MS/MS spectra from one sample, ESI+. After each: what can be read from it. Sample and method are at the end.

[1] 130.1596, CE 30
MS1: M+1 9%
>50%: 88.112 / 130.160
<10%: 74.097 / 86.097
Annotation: The ion is C8H20N+. Likely class: Organonitrogen compounds. (p = 1.00). It comes off at 12.9 min.
Assigned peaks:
  130.160 = C8H20N+ precursor
  88.112 = C5H14N+
  74.097 = C4H12N+

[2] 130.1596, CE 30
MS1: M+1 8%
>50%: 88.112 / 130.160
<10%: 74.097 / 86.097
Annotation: The ion is C8H20N+. Likely class: Organonitrogen compounds. (p = 1.00). It comes off at 12.8 min.
Assigned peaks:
  130.160 = C8H20N+ precursor
  88.112 = C5H14N+
  74.097 = C4H12N+

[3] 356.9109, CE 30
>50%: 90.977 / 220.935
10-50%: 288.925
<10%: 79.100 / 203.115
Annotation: Unknown. It comes off at 12.8 min.

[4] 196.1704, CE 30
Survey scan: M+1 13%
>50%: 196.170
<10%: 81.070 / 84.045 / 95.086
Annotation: The ion is C12H22NO+. (p = 1.00). It comes off at 12.9 min.
Assigned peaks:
  196.170 = C12H22NO+ precursor
  95.086 = C7H11+
  84.045 = C4H6NO+
  81.070 = C6H9+

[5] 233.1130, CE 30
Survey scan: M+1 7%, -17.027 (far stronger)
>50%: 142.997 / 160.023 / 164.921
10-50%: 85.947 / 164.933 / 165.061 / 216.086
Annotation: No confident match or formula. It comes off at 12.9 min.

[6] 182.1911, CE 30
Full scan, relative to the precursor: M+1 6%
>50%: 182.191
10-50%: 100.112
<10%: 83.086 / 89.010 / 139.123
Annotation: The ion is C12H24N+. (p = 1.00). It comes off at 12.9 min.
Assigned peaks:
  182.191 = C12H24N+ precursor
  100.112 = C6H14N+
  83.086 = C6H11+

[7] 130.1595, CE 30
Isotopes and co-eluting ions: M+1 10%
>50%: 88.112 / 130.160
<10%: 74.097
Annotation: The ion is C8H20N+. Likely class: Organonitrogen compounds. (p = 1.00). It comes off at 12.9 min.
Assigned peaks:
  130.160 = C8H20N+ precursor
  88.112 = C5H14N+
  74.097 = C4H12N+

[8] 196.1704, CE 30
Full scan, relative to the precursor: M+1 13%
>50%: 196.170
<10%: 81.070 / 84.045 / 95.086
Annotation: The ion is C12H22NO+. (p = 1.00). It comes off at 12.8 min.
Assigned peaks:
  196.170 = C12H22NO+ precursor
  95.086 = C7H11+
  84.045 = C4H6NO+
  81.070 = C6H9+

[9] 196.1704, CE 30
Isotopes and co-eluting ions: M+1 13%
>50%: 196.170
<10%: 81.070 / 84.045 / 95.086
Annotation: The ion is C12H22NO+. (p = 1.00). It comes off at 12.8 min.
Assigned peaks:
  196.170 = C12H22NO+ precursor
  95.086 = C7H11+
  84.045 = C4H6NO+
  81.070 = C6H9+

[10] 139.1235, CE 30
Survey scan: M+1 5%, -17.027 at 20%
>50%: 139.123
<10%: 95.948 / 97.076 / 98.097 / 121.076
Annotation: The ion is C8H15N2+. (p = 0.99). It comes off at 12.9 min.
Assigned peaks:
  139.123 = C8H15N2+ precursor
  98.097 = C6H12N+
  97.076 = C5H9N2+

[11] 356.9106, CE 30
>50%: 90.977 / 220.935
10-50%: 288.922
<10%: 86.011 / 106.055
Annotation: Unknown. It comes off at 12.9 min.

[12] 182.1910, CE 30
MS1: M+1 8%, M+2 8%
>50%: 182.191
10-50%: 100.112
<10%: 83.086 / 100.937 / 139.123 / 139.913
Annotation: The ion is C12H24N+. (p = 1.00). It comes off at 12.9 min.
Assigned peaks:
  182.191 = C12H24N+ precursor
  100.112 = C6H14N+
  83.086 = C6H11+

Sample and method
Sample origin: Homo sapiens
Instrument: Thermo Q Exactive Plus Orbitrap
Study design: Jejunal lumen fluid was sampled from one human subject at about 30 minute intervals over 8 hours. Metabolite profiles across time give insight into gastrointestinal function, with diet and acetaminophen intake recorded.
Run details: method: CSH, positive mode; time: time point 5; material: jejunum lumen supernatant; factor: Time point 5
Project: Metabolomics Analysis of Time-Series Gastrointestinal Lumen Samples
